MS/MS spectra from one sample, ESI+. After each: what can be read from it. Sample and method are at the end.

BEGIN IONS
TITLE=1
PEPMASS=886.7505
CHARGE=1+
261.2242 20
277.2184 20 C18H29O2+
531.4170 31
573.4881 46
575.4768 21
575.5084 100 C37H67O4+
576.5139 38
589.4807 23
591.4998 19
613.4675 41
613.4935 38
614.4786 28 C36H65NNaO5+
615.5000 60 C37H68NaO5+
869.7189 33 C53H98NaO7+ loss of NH3
END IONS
Composition C53H101NNaO7+; not identified further. This ion alone may not settle the call. It comes off at 431 s. Collision energy 20.

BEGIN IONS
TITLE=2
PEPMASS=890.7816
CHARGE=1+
261.2136 16
261.2260 31
573.4886 79 C37H65O4+
574.4962 41
575.4952 60
577.5257 25
578.5152 15 C36H68NO4+
599.5005 24
601.5214 100 C39H69O4+
602.5103 23
602.5299 42
837.7433 15
855.7449 53 C55H99O6+ loss of H2O + NH3
856.7416 36 C54H98NO6+ loss of CH6O
END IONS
Composition C55H104NO7+; not identified further. It comes off at 432 s. Collision energy 20.

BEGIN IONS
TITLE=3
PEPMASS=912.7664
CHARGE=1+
147.1156 9 C11H15+
261.2177 7
279.2349 7
597.4866 11 C39H65O4+
599.5092 84
600.5100 28
601.5204 20 C39H69O4+
613.4793 10 C39H65O5+
615.4980 100 C39H67O5+
616.5060 33
617.5074 16
877.7325 9 C57H97O6+ loss of H2O + NH3
895.7405 9 C57H99O7+ loss of NH3
912.7766 7
END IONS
Composition C57H102NO7+; not identified further. It comes off at 433 s. Collision energy 20.

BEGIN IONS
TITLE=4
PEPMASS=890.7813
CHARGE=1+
261.2149 18
261.2259 18
573.4938 74
573.5340 18
574.4786 29
575.5046 34 C37H67O4+
577.5178 47 C37H69O4+
578.5126 24 C36H68NO4+
599.5012 42
601.5001 28 C35H69O7+
601.5215 100 C39H69O4+
602.5267 25
855.7427 81 C55H99O6+ loss of H2O + NH3
856.7544 40
END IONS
Composition C55H104NO7+; not identified further. It comes off at 434 s. Collision energy 20.

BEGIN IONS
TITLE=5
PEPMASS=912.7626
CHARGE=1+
149.1355 12
263.2361 15 C18H31O+
597.4498 24 C38H61O5+
599.5004 91 C39H67O4+
599.5372 17 C40H71O3+
600.5070 32
601.5067 41
602.5181 15 C38H68NO4+
603.5414 24
613.4691 26
615.4984 100 C39H67O5+
616.5044 43
617.5095 27 C39H69O5+
877.7361 12
END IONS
Composition C57H102NO7+; not identified further. It comes off at 435 s. Collision energy 20.

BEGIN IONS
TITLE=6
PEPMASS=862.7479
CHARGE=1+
208.2227 7
217.1947 6 C16H25+
263.2268 10
551.4632 15 C34H63O5+
551.5174 8
565.4855 34 C35H65O5+
566.4790 17 C34H64NO5+
575.5009 64 C37H67O4+
576.5141 36
577.5156 11
589.4785 100 C37H65O5+
590.4825 42
590.5214 10
591.4781 7
END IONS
Composition C53H100NO7+; not identified further. It comes off at 436 s. Collision energy 20.

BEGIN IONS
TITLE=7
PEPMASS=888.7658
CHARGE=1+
303.2495 12
579.5444 11
589.4866 56 C37H65O5+
590.4863 23
591.4802 22
591.5091 72
592.5042 21
597.4891 31
601.5220 100 C39H69O4+
602.5197 26
615.4980 56 C39H67O5+
616.4986 19
616.5211 13
855.7465 12
END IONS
Composition C55H102NO7+; not identified further. Class: Glycerolipids. It comes off at 438 s. Collision energy 20.

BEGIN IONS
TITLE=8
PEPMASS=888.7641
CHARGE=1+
121.1049 11
261.2220 14 C18H29O+
279.2276 18 C16H32NaO2+
575.5029 82
576.5049 39
577.5137 13 C35H70NaO4+
589.4806 12 C35H66NaO5+
591.4960 80
592.4992 32
595.4629 26
595.4866 26 C34H68NaO6+
601.4981 13
615.4946 100 C37H68NaO5+
616.5085 36
END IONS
Composition C53H103NNaO7+; not identified further. This ion alone may not settle the call. It comes off at 442 s. Collision energy 20.

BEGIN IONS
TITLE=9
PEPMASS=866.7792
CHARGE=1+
549.4805 14
549.5045 14
550.4855 8 C34H64NO4+
575.5004 41
576.5090 24
577.5189 100 C37H69O4+
578.5184 31 C36H68NO4+
579.5300 9 C37H71O4+
831.7172 4
END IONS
Composition C53H104NO7+; not identified further. It comes off at 444 s. Collision energy 20.

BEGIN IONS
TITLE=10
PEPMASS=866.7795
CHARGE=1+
313.2754 6 C19H37O3+
549.4924 14 C35H65O4+
550.4951 6
561.4850 6
574.5084 5 C33H68NO6+
575.5088 40
576.5048 12
577.5079 100
578.5162 22 C36H68NO4+
578.5435 6
579.5339 6 C37H71O4+
613.4632 16
613.5178 6
END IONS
Composition C53H104NO7+; not identified further. It comes off at 446 s. Collision energy 20.

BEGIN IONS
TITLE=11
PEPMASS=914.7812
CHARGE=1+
135.1201 11
279.2333 11 C18H31O2+
515.3886 13
599.5028 12 C39H67O4+
601.5201 100 C39H69O4+
602.5253 57
615.4969 85 C39H67O5+
616.5010 48
617.5125 68 C39H69O5+
618.3763 14
618.5353 28 C35H72NO7+
879.7477 11 C57H99O6+ loss of H2O + NH3
898.7418 15 C56H100NO7+ loss of CH4
914.7810 11 C57H104NO7+ precursor
END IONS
Composition C57H104NO7+; not identified further. It comes off at 447 s. Collision energy 20.

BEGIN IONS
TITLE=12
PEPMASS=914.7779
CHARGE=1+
261.2225 11 C18H29O+
279.2359 12
601.5164 100 C39H69O4+
602.5220 33
603.5289 13
613.4843 23 C39H65O5+
615.4966 72 C39H67O5+
616.5026 34
617.4954 37
617.5262 39
618.5210 32
619.5271 8
879.7299 18
897.7578 11 C57H101O7+ loss of NH3
END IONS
Composition C57H104NO7+; not identified further. It comes off at 449 s. Collision energy 20.

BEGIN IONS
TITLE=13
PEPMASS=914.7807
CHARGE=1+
261.2211 16 C18H29O+
279.2385 12
463.4083 11
597.4857 10 C39H65O4+
601.5156 100 C39H69O4+
602.5148 36 C38H68NO4+
602.5460 22
603.5193 12
615.4973 83 C39H67O5+
616.4986 28
616.5242 10
617.5135 60 C39H69O5+
618.5126 20 C38H68NO5+
879.7479 17 C57H99O6+ loss of H2O + NH3
END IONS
Composition C57H104NO7+; not identified further. It comes off at 450 s. Collision energy 20.

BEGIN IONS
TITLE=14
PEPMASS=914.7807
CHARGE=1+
109.1038 17
213.1474 17 C12H21O3+
245.2357 15
601.5204 100 C39H69O4+
602.5242 34
603.5280 24
615.4808 39
615.5065 48
616.5040 40
617.5172 74 C39H69O5+
618.5120 26 C38H68NO5+
879.7278 11
897.7651 16
914.7822 11 C57H104NO7+ precursor
END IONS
Composition C57H104NO7+; not identified further. Class: Glycerolipids. It comes off at 451 s. Collision energy 20.

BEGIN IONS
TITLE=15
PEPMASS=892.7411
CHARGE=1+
121.0999 8 C9H13+
123.1195 11
261.2288 16
337.2713 14 C21H37O3+
443.3857 11 C30H51O2+
573.4938 11
595.4781 48
596.4705 23 C38H62NO4+
597.4910 100 C39H65O4+
598.4903 43
599.4917 12
777.5809 8
858.7465 9
876.7220 15
END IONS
Composition C57H98NO6+; not identified further. Class: Glycerolipids. It comes off at 457 s. Collision energy 20.

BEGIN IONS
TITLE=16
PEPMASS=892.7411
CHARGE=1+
135.1182 9
261.2169 13
262.2216 7
318.2601 7
335.2541 6
595.4786 44
596.4874 11 C35H66NO6+
597.4858 100 C39H65O4+
598.4887 38
599.5043 14 C39H67O4+
618.5379 10
875.7065 19 C57H95O6+ loss of NH3
876.7078 6
892.7311 33 C57H98NO6+ precursor
END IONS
Composition C57H98NO6+; not identified further. Class: Glycerolipids. It comes off at 457 s. Collision energy 20.

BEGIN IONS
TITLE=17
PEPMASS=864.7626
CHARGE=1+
165.1288 6 C11H17O+
279.2448 8
551.5063 76 C35H67O4+
552.5094 31
553.5303 9
573.4940 11
574.4225 9
574.4868 8
591.4990 100 C37H67O5+
592.4937 33 C36H66NO5+
592.5270 14 C37H70NO4+
593.4861 6
593.5091 10 C37H69O5+
849.7079 11
END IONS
Composition C53H102NO7+; not identified further. It comes off at 457 s. Collision energy 20.

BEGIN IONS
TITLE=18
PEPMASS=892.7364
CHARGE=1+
135.1177 9 C10H15+
159.1200 6
261.2194 15 C18H29O+
263.2419 7
595.4543 17
595.4776 39
596.4784 19
597.4883 100 C39H65O4+
598.4846 28 C38H64NO4+
598.5110 16
599.4960 12
875.7186 18 C57H95O6+ loss of NH3
876.7139 20 C56H94NO6+ loss of CH4
892.7336 36 C57H98NO6+ precursor
END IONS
Composition C57H98NO6+; not identified further. Class: Glycerolipids. It comes off at 458 s. Collision energy 20.

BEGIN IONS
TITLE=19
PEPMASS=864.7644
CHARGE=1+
109.1063 5
243.2036 9
261.2220 5 C18H29O+
279.2409 13
551.4955 44
552.4946 15 C34H66NO4+
552.5329 6 C35H70NO3+
555.3134 6
569.4156 8
591.4991 100 C37H67O5+
592.4529 6
592.5114 31 C33H70NO7+
593.4998 5
597.4987 7
END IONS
Ion formula probably C53H102NO7+. It comes off at 458 s. Collision energy 20.

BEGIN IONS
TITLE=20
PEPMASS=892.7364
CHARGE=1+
123.1184 6
149.1316 5 C11H17+
261.2218 18 C18H29O+
317.2577 6
595.4699 43 C39H63O4+
596.4732 21
597.4638 28
597.4890 100 C39H65O4+
598.4896 44
599.4998 9 C39H67O4+
875.6750 6
875.7137 15 C57H95O6+ loss of NH3
876.7090 10 C56H94NO6+ loss of CH4
892.7410 44 C57H98NO6+ precursor
END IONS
triacylglycerol; TG 54:8; C57H94O6; [M+NH4]+. It comes off at 458 s. Collision energy 20.

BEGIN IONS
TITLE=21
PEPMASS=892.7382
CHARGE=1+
121.0974 6
135.1176 7 C10H15+
147.1180 5 C11H15+
259.2041 5 C18H27O+
261.2199 14 C18H29O+
317.2498 5 C21H33O2+
595.4753 49 C39H63O4+
596.4761 20
597.4868 100 C39H65O4+
598.4924 48
599.5001 11 C39H67O4+
875.7104 14 C57H95O6+ loss of NH3
876.7136 13 C56H94NO6+ loss of CH4
892.7375 36 C57H98NO6+ precursor
END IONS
[M+NH4]+ of TG 54:8, C57H94O6 (rule-based lipid annotation). Sum composition; the individual chains are not resolved. It comes off at 459 s. Collision energy 20.

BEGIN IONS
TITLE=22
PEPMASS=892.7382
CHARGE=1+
121.1010 5 C9H13+
133.1012 5 C10H13+
135.1197 5
147.1200 5
261.2222 14 C18H29O+
317.2465 5 C21H33O2+
595.4712 44 C39H63O4+
596.4747 25
597.4855 100 C39H65O4+
598.4914 37
599.4957 14
875.7126 17 C57H95O6+ loss of NH3
876.7177 12
892.7367 37 C57H98NO6+ precursor
END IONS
Lipid: TG 54:8 (C57H94O6, [M+NH4]+). It comes off at 459 s. Collision energy 20.

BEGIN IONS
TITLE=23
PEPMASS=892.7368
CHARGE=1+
109.1028 5
121.1033 5
135.1185 6
261.2215 16 C18H29O+
263.2351 5 C18H31O+
595.4727 43 C39H63O4+
596.4734 20
597.4874 100 C39H65O4+
598.4898 41
599.4978 13
875.6846 7
875.7222 12
876.7089 12 C56H94NO6+ loss of CH4
892.7350 31 C57H98NO6+ precursor
END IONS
[M+NH4]+ of TG 54:8, C57H94O6 (rule-based lipid annotation). It comes off at 459 s. Collision energy 20.

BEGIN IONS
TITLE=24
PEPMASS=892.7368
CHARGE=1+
107.0857 5 C8H11+
121.1020 7 C9H13+
135.1166 7 C10H15+
149.1324 5 C11H17+
261.2221 14 C18H29O+
317.2468 6 C21H33O2+
595.4724 50 C39H63O4+
596.4756 22
597.4880 100 C39H65O4+
598.4910 43
599.5016 12 C39H67O4+
875.7095 19 C57H95O6+ loss of NH3
876.7162 13
892.7384 36 C57H98NO6+ precursor
END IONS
[M+NH4]+ of TG 54:8, C57H94O6 (rule-based lipid annotation). It comes off at 460 s. Collision energy 20.

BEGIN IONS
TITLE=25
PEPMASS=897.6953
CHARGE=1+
339.2781 8
540.4484 3
597.4882 6
598.4985 5
600.4653 3
600.4913 9
601.5261 3
617.4554 8
618.6216 3
619.4653 6 C39H64NaO4+
619.4960 4
620.4767 6
895.7617 4
897.6946 100 C57H94NaO6+ precursor
END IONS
Ion formula probably C57H94NaO6+. It comes off at 460 s. Collision energy 20.

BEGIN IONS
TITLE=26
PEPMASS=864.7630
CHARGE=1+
123.1182 7
243.2092 5 C18H27+
261.2190 11
279.2413 8
491.4017 6
551.4998 40 C35H67O4+
551.5264 24
552.5037 11
573.4586 7
573.4932 9
591.4695 19
591.5049 100
592.5038 50
848.7277 5 C52H98NO7+ loss of CH4
END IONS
Composition C53H102NO7+; not identified further. Class: Glycerolipids. It comes off at 461 s. Collision energy 20.

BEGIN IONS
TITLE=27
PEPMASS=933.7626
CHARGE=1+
147.1137 32 C6H15N2O2+
578.4859 34
595.4489 41 C37H59N2O4+
606.5303 55
625.5024 36
763.5746 66
875.6976 100
916.7935 34
END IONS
Composition C59H101N2O6+; not identified further. This ion alone may not settle the call. It comes off at 461 s. Collision energy 20.

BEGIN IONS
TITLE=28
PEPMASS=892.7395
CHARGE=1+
121.1035 7
135.1173 6 C10H15+
149.1329 6 C11H17+
261.2230 13 C18H29O+
263.2397 5
317.2491 5 C21H33O2+
595.4747 50 C39H63O4+
596.4753 18
597.4868 100 C39H65O4+
598.4929 43
599.4979 11
875.7131 18 C57H95O6+ loss of NH3
876.7109 9 C56H94NO6+ loss of CH4
892.7449 40 C57H98NO6+ precursor
END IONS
triacylglycerol; TG 54:8; C57H94O6; [M+NH4]+. It comes off at 462 s. Collision energy 20.

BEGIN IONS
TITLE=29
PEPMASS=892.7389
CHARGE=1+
109.1026 9
121.1028 8
123.1188 5
135.1175 5 C10H15+
261.2216 15 C18H29O+
335.2581 6 C21H35O3+
595.4739 47 C39H63O4+
596.4734 23
597.4896 100 C39H65O4+
598.4946 49
599.5002 9
875.7158 19 C57H95O6+ loss of NH3
876.7230 11
892.7404 30 C57H98NO6+ precursor
END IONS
Lipid: TG 54:8 (C57H94O6, [M+NH4]+). It comes off at 462 s. Collision energy 20.

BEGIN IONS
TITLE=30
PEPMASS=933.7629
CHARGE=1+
437.3379 67
491.3583 100
574.4805 29 C36H64NO4+
595.4325 28 C38H59O5+
595.4700 25
597.4792 68 C34H65N2O6+
601.4601 49
620.5936 32 C40H78NO3+
629.2271 52
880.7559 25
899.8001 42
900.0119 23
918.8464 23
933.7659 38 C59H101N2O6+ precursor
END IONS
Composition C59H101N2O6+; not identified further. This ion alone may not settle the call. It comes off at 463 s. Collision energy 20.

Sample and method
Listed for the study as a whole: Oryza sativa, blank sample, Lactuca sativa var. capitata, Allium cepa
MS platform: Waters Xevo G2 Q-Tof
Run details: organism: Hordeum vulgare; cultivar: Rokujo oomugi; tissue: seed
Study: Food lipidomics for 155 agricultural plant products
